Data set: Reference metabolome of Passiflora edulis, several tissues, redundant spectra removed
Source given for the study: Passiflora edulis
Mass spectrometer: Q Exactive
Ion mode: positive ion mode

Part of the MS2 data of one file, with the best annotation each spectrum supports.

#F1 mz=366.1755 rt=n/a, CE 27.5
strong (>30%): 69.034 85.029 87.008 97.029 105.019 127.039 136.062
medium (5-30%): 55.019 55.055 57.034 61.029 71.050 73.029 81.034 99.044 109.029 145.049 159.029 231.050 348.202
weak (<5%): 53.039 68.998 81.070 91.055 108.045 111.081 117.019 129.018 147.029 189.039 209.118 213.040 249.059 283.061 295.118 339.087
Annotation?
The ion is C15H28NO9+. Confidence 1.00.
Annotated peaks: 53.039 C4H5+; 55.019 C3H3O+; 55.055 C4H7+; 57.034 C3H5O+; 61.029 C2H5O2+; 69.034 C4H5O+; 71.050 C4H7O+; 73.029 C3H5O2+; 81.034 C5H5O+; 85.029 C4H5O2+; 87.008 C3H3O3+; 97.029 C5H5O2+; 99.044 C5H7O2+; 105.019 C3H5O4+; 109.029 C6H5O2+; 127.039 C6H7O3+; 145.049 C6H9O4+; 159.029 C6H7O5+; 189.039 C7H9O6+ (C8H19NO3 lost); 295.118 C15H19O6+ (H9NO3 lost)

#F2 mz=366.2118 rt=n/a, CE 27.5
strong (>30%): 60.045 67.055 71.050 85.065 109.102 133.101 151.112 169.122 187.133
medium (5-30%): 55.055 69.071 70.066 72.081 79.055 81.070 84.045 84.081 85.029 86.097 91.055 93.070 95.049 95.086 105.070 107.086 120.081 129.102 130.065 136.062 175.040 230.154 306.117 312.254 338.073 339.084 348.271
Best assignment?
The ion is C16H32NO8+. Confidence 1.00.
Annotated peaks: 55.055 C4H7+; 67.055 C5H7+; 69.071 C5H9+; 71.050 C4H7O+; 79.055 C6H7+; 81.070 C6H9+; 85.029 C4H5O2+; 85.065 C5H9O+; 91.055 C7H7+; 93.070 C7H9+; 95.049 C6H7O+; 95.086 C7H11+; 105.070 C8H9+; 107.086 C8H11+; 109.102 C8H13+; 133.101 C10H13+; 151.112 C10H15O+; 169.122 C10H17O2+ (C6H15NO6 lost); 175.040 C10H7O3+ (C6H25NO5 lost); 187.133 C10H19O3+ (C6H13NO5 lost); 230.154 C15H20NO+ (CH12O7 lost)

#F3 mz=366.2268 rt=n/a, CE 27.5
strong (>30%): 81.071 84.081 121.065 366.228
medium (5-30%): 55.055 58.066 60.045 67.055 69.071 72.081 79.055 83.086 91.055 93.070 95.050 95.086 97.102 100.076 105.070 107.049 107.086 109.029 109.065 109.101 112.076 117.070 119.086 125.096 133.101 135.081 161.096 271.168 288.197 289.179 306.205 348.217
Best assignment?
The ion is C20H32NO5+. Confidence 1.00.
Annotated peaks: 55.055 C4H7+; 58.066 C3H8N+; 60.045 C2H6NO+; 67.055 C5H7+; 69.071 C5H9+; 72.081 C4H10N+; 79.055 C6H7+; 81.071 C6H9+; 83.086 C6H11+; 84.081 C5H10N+; 91.055 C7H7+; 93.070 C7H9+; 95.050 C6H7O+; 95.086 C7H11+; 97.102 C7H13+; 100.076 C5H10NO+; 105.070 C8H9+; 107.049 C7H7O+; 107.086 C8H11+; 109.029 C6H5O2+; 109.065 C7H9O+; 109.101 C8H13+; 112.076 C6H10NO+; 117.070 C9H9+; 119.086 C9H11+; 121.065 C8H9O+; 125.096 C8H13O+; 133.101 C10H13+; 135.081 C9H11O+; 161.096 C11H13O+; 288.197 C18H26NO2+ (C2H6O3 lost); 289.179 C18H25O3+ (C2H7NO2 lost); 366.228 C20H32NO5+ (precursor)

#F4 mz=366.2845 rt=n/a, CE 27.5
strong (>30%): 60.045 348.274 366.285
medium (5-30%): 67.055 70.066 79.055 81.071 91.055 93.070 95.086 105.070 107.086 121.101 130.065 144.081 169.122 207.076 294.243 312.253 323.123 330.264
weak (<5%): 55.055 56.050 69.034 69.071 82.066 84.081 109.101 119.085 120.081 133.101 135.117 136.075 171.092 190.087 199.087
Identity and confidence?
Likely formula C18H39NO6 ([M+H]+, ion C18H40NO6+). Confidence 0.97.
Annotated peaks: 56.050 C3H6N+; 60.045 C2H6NO+; 67.055 C5H7+; 69.071 C5H9+; 70.066 C4H8N+; 79.055 C6H7+; 81.071 C6H9+; 84.081 C5H10N+; 91.055 C7H7+; 93.070 C7H9+; 95.086 C7H11+; 105.070 C8H9+; 107.086 C8H11+; 109.101 C8H13+; 121.101 C9H13+; 130.065 C9H8N+; 136.075 C8H10NO+; 144.081 C10H10N+; 169.122 C10H17O2+ (C8H23NO4 lost); 294.243 C18H32NO2+ (H8O4 lost); 312.253 C18H34NO3+ (3 H2O lost); 330.264 C18H36NO4+ (2 H2O lost); 348.274 C18H38NO5+ (H2O lost); 366.285 C18H40NO6+ (precursor)

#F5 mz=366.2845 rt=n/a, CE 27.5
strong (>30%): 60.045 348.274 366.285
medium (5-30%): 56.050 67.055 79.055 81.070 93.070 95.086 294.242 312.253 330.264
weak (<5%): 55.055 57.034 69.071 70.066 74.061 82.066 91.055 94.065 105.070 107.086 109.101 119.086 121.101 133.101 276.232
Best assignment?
Likely formula C18H39NO6 ([M+H]+, ion C18H40NO6+). Confidence 0.99.
Annotated peaks: 56.050 C3H6N+; 60.045 C2H6NO+; 67.055 C5H7+; 79.055 C6H7+; 81.070 C6H9+; 91.055 C7H7+; 93.070 C7H9+; 95.086 C7H11+; 107.086 C8H11+; 366.285 C18H40NO6+ (precursor)

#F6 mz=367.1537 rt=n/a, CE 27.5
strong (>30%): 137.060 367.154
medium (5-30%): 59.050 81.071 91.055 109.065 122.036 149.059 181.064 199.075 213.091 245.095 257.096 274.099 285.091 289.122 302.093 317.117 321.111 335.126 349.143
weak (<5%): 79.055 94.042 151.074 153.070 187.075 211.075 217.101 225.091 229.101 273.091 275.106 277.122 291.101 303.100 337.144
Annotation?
The ion is C22H23O5+. Confidence 1.00.
Annotated peaks: 59.050 C3H7O+; 79.055 C6H7+; 81.071 C6H9+; 91.055 C7H7+; 109.065 C7H9O+; 137.060 C8H9O2+; 149.059 C9H9O2+; 153.070 C12H9+; 181.064 C13H9O+ (C9H14O4 lost); 187.075 C12H11O2+ (C10H12O3 lost); 199.075 C13H11O2+ (C9H12O3 lost); 213.091 C14H13O2+ (C8H10O3 lost); 225.091 C15H13O2+ (C7H10O3 lost); 229.101 C18H13+ (C4H10O5 lost); 257.096 C19H13O+ (C3H10O4 lost); 273.091 C19H13O2+ (C3H10O3 lost); 277.122 C19H17O2+ (C3H6O3 lost); 285.091 C20H13O2+ (C2H10O3 lost); 289.122 C20H17O2+ (C2H6O3 lost); 337.144 C21H21O4+ (CH2O lost); 367.154 C22H23O5+ (precursor)

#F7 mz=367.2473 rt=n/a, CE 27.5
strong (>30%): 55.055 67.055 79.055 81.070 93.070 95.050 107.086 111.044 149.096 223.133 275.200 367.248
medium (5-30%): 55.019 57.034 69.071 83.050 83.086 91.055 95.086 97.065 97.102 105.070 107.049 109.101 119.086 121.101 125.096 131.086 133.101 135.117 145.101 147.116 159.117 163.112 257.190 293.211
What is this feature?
The ion is C21H35O5+. Confidence 0.99.
Annotated peaks: 55.019 C3H3O+; 55.055 C4H7+; 57.034 C3H5O+; 67.055 C5H7+; 69.071 C5H9+; 79.055 C6H7+; 81.070 C6H9+; 83.050 C5H7O+; 83.086 C6H11+; 91.055 C7H7+; 93.070 C7H9+; 95.050 C6H7O+; 95.086 C7H11+; 97.065 C6H9O+; 97.102 C7H13+; 105.070 C8H9+; 107.049 C7H7O+; 107.086 C8H11+; 109.101 C8H13+; 111.044 C6H7O2+; 119.086 C9H11+; 121.101 C9H13+; 125.096 C8H13O+; 131.086 C10H11+; 133.101 C10H13+; 135.117 C10H15+; 145.101 C11H13+; 147.116 C11H15+; 149.096 C10H13O+; 159.117 C12H15+; 163.112 C11H15O+; 223.133 C13H19O3+ (C8H16O2 lost); 257.190 C18H25O+ (C3H10O4 lost); 275.200 C18H27O2+ (C3H8O3 lost); 367.248 C21H35O5+ (precursor)

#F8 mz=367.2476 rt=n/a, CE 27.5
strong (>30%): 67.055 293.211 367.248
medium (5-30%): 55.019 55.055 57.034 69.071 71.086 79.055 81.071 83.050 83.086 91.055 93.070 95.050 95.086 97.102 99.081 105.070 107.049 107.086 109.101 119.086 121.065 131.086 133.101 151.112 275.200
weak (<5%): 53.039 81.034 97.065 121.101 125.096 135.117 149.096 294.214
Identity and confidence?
The ion is C21H35O5+. Confidence 0.96.
Annotated peaks: 55.019 C3H3O+; 55.055 C4H7+; 57.034 C3H5O+; 67.055 C5H7+; 69.071 C5H9+; 71.086 C5H11+; 79.055 C6H7+; 81.071 C6H9+; 83.050 C5H7O+; 83.086 C6H11+; 91.055 C7H7+; 93.070 C7H9+; 95.050 C6H7O+; 95.086 C7H11+; 97.065 C6H9O+; 97.102 C7H13+; 99.081 C6H11O+; 105.070 C8H9+; 107.049 C7H7O+; 107.086 C8H11+; 109.101 C8H13+; 119.086 C9H11+; 121.065 C8H9O+; 121.101 C9H13+; 125.096 C8H13O+; 131.086 C10H11+; 133.101 C10H13+; 149.096 C10H13O+; 151.112 C10H15O+; 275.200 C18H27O2+ (C3H8O3 lost); 293.211 C18H29O3+ (C3H6O2 lost); 367.248 C21H35O5+ (precursor)

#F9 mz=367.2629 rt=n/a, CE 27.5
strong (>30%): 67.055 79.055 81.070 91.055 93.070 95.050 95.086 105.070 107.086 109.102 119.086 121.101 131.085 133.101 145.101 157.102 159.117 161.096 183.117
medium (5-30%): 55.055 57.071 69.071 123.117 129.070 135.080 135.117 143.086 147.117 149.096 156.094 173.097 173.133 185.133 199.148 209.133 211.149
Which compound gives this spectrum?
The ion is C25H35O2+. Class: Prenol lipids. Confidence 0.99.
Annotated peaks: 55.055 C4H7+; 57.071 C4H9+; 67.055 C5H7+; 69.071 C5H9+; 79.055 C6H7+; 81.070 C6H9+; 91.055 C7H7+; 93.070 C7H9+; 95.050 C6H7O+; 95.086 C7H11+; 105.070 C8H9+; 107.086 C8H11+; 109.102 C8H13+; 119.086 C9H11+; 121.101 C9H13+; 123.117 C9H15+; 129.070 C10H9+; 131.085 C10H11+; 133.101 C10H13+; 135.080 C9H11O+; 135.117 C10H15+; 143.086 C11H11+; 145.101 C11H13+; 147.117 C11H15+; 149.096 C10H13O+; 156.094 C12H12+•; 157.102 C12H13+; 159.117 C12H15+; 161.096 C11H13O+; 173.097 C12H13O+ (C13H22O lost); 173.133 C13H17+ (C12H18O2 lost); 183.117 C14H15+ (C11H20O2 lost); 185.133 C14H17+ (C11H18O2 lost); 199.148 C15H19+ (C10H16O2 lost); 209.133 C16H17+ (C9H18O2 lost); 211.149 C16H19+ (C9H16O2 lost)

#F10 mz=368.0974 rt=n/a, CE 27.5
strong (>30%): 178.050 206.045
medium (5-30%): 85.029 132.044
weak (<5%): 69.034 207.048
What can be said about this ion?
The ion is C16H18NO9+. Confidence 1.00.
Annotated peaks: 85.029 C4H5O2+; 132.044 C8H6NO+; 178.050 C9H8NO3+ (C7H10O6 lost); 206.045 C10H8NO4+ (C6H10O5 lost)

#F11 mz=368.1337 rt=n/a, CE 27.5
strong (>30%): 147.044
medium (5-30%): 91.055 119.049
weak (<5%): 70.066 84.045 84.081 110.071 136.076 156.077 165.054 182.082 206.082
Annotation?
The ion is C17H22NO8+. Confidence 0.98.
Annotated peaks: 70.066 C4H8N+; 91.055 C7H7+; 119.049 C8H7O+; 136.076 C8H10NO+; 147.044 C9H7O2+

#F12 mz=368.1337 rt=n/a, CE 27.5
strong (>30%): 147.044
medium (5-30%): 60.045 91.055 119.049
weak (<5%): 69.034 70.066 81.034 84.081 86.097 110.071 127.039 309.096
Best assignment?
The ion is C17H22NO8+. Confidence 0.98.
Annotated peaks: 60.045 C2H6NO+; 70.066 C4H8N+; 91.055 C7H7+; 119.049 C8H7O+; 147.044 C9H7O2+

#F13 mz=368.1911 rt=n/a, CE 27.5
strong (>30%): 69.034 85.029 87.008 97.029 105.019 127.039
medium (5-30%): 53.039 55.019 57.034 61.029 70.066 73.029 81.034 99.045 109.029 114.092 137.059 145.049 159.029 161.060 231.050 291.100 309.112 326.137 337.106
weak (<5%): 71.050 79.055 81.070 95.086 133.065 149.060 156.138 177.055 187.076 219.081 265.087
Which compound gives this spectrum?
Likely formula C15H26O9 ([M+NH4]+, ion C15H30NO9+). Confidence 0.96.
Annotated peaks: 53.039 C4H5+; 55.019 C3H3O+; 57.034 C3H5O+; 61.029 C2H5O2+; 69.034 C4H5O+; 71.050 C4H7O+; 73.029 C3H5O2+; 79.055 C6H7+; 81.034 C5H5O+; 81.070 C6H9+; 85.029 C4H5O2+; 87.008 C3H3O3+; 95.086 C7H11+; 97.029 C5H5O2+; 99.045 C5H7O2+; 105.019 C3H5O4+; 109.029 C6H5O2+; 127.039 C6H7O3+; 133.065 C9H9O+; 137.059 C8H9O2+; 145.049 C6H9O4+; 149.060 C9H9O2+; 156.138 C9H18NO+; 159.029 C6H7O5+; 161.060 C10H9O2+; 177.055 C10H9O3+ (C5H21NO6 lost); 187.076 C12H11O2+ (C3H19NO7 lost)
Possible structures for C15H26O9 [M+NH4]+ (probability): 0.18 CCCCCCOC1OC(COC(=O)CC(=O)O)C(O)C(O)C1O (in silico); 0.82 none of these

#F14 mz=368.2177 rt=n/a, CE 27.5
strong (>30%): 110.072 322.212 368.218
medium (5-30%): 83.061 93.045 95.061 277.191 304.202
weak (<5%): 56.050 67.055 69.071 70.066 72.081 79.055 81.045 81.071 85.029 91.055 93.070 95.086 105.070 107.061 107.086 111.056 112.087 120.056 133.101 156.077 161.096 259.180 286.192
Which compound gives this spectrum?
Likely formula C18H29N3O5 ([M+H]+, ion C18H30N3O5+). Class: Carboxylic acids and derivatives. Confidence 0.96.
Annotated peaks: 67.055 C5H7+; 81.071 C6H9+; 83.061 C4H7N2+; 93.045 C5H5N2+; 95.061 C5H7N2+; 105.070 C8H9+; 110.072 C5H8N3+; 156.077 C6H10N3O2+; 259.180 C16H23N2O+ (C2H7NO4 lost); 277.191 C16H25N2O2+ (C2H5NO3 lost); 304.202 C17H26N3O2+ (CH2O2 + H2O lost); 322.212 C17H28N3O3+ (CH2O2 lost); 368.218 C18H30N3O5+ (precursor)

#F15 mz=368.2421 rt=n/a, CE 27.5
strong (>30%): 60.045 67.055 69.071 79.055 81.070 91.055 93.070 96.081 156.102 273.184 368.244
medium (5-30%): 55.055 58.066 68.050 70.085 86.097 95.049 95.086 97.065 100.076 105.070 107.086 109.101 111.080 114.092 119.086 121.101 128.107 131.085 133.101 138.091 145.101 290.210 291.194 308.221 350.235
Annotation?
The ion is C20H34NO5+. Confidence 1.00.
Annotated peaks: 55.055 C4H7+; 58.066 C3H8N+; 60.045 C2H6NO+; 67.055 C5H7+; 68.050 C4H6N+; 69.071 C5H9+; 79.055 C6H7+; 81.070 C6H9+; 86.097 C5H12N+; 91.055 C7H7+; 93.070 C7H9+; 95.049 C6H7O+; 95.086 C7H11+; 96.081 C6H10N+; 97.065 C6H9O+; 100.076 C5H10NO+; 105.070 C8H9+; 107.086 C8H11+; 109.101 C8H13+; 111.080 C7H11O+; 114.092 C6H12NO+; 119.086 C9H11+; 121.101 C9H13+; 128.107 C7H14NO+; 131.085 C10H11+; 133.101 C10H13+; 138.091 C8H12NO+; 145.101 C11H13+; 156.102 C8H14NO2+; 368.244 C20H34NO5+ (precursor)

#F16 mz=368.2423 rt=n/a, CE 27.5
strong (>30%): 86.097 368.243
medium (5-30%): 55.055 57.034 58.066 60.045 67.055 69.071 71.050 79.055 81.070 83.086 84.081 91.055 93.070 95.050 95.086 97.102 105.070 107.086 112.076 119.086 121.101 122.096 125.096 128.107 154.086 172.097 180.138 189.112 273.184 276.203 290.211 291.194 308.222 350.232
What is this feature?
The ion is C20H34NO5+. Confidence 0.98.
Annotated peaks: 55.055 C4H7+; 57.034 C3H5O+; 58.066 C3H8N+; 60.045 C2H6NO+; 67.055 C5H7+; 69.071 C5H9+; 71.050 C4H7O+; 79.055 C6H7+; 81.070 C6H9+; 83.086 C6H11+; 84.081 C5H10N+; 86.097 C5H12N+; 91.055 C7H7+; 93.070 C7H9+; 95.050 C6H7O+; 95.086 C7H11+; 97.102 C7H13+; 105.070 C8H9+; 107.086 C8H11+; 112.076 C6H10NO+; 119.086 C9H11+; 121.101 C9H13+; 122.096 C8H12N+; 125.096 C8H13O+; 128.107 C7H14NO+; 154.086 C8H12NO2+; 172.097 C8H14NO3+ (C12H20O2 lost); 180.138 C11H18NO+ (C9H16O4 lost); 189.112 C9H17O4+ (C11H17NO lost); 290.211 C18H28NO2+ (C2H6O3 lost); 308.222 C18H30NO3+ (C2H4O2 lost); 350.232 C20H32NO4+ (H2O lost); 368.243 C20H34NO5+ (precursor)

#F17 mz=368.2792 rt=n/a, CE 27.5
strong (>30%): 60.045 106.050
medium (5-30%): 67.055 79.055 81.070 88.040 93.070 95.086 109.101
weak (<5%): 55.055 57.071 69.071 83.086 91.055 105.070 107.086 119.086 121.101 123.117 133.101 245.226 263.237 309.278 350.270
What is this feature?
The ion is C21H38NO4+. Class: Carboxylic acids and derivatives. Confidence 1.00.
Annotated peaks: 55.055 C4H7+; 60.045 C2H6NO+; 67.055 C5H7+; 69.071 C5H9+; 79.055 C6H7+; 81.070 C6H9+; 88.040 C3H6NO2+; 93.070 C7H9+; 95.086 C7H11+; 106.050 C3H8NO3+; 109.101 C8H13+

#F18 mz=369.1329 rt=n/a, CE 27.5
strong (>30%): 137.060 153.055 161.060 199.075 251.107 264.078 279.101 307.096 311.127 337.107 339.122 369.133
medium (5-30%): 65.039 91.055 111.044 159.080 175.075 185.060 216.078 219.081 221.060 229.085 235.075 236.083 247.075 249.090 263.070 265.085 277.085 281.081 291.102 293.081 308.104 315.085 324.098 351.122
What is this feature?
Best formula C21H20O6 as [M+H]+; not identified further.
Annotated peaks: 65.039 C5H5+; 91.055 C7H7+; 111.044 C6H7O2+; 137.060 C8H9O2+; 153.055 C8H9O3+; 159.080 C11H11O+; 161.060 C10H9O2+; 175.075 C11H11O2+ (C10H10O4 lost); 185.060 C12H9O2+ (C9H12O4 lost); 199.075 C13H11O2+ (C8H10O4 lost); 216.078 C13H12O3+•; 219.081 C16H11O+ (C5H10O5 lost); 221.060 C15H9O2+ (C6H12O4 lost); 235.075 C16H11O2+ (C5H10O4 lost); 236.083 C16H12O2+•; 247.075 C17H11O2+ (C4H10O4 lost); 251.107 C17H15O2+ (C4H6O4 lost); 263.070 C17H11O3+ (C4H10O3 lost); 264.078 C17H12O3+•; 279.101 C18H15O3+ (C3H6O3 lost); 281.081 C17H13O4+ (C4H8O2 lost); 291.102 C19H15O3+ (C2H6O3 lost); 293.081 C18H13O4+ (C3H8O2 lost); 307.096 C19H15O4+ (C2H6O2 lost); 308.104 C19H16O4+•; 337.107 C20H17O5+ (CH4O lost); 339.122 C20H19O5+ (CH2O lost); 369.133 C21H21O6+ (precursor)
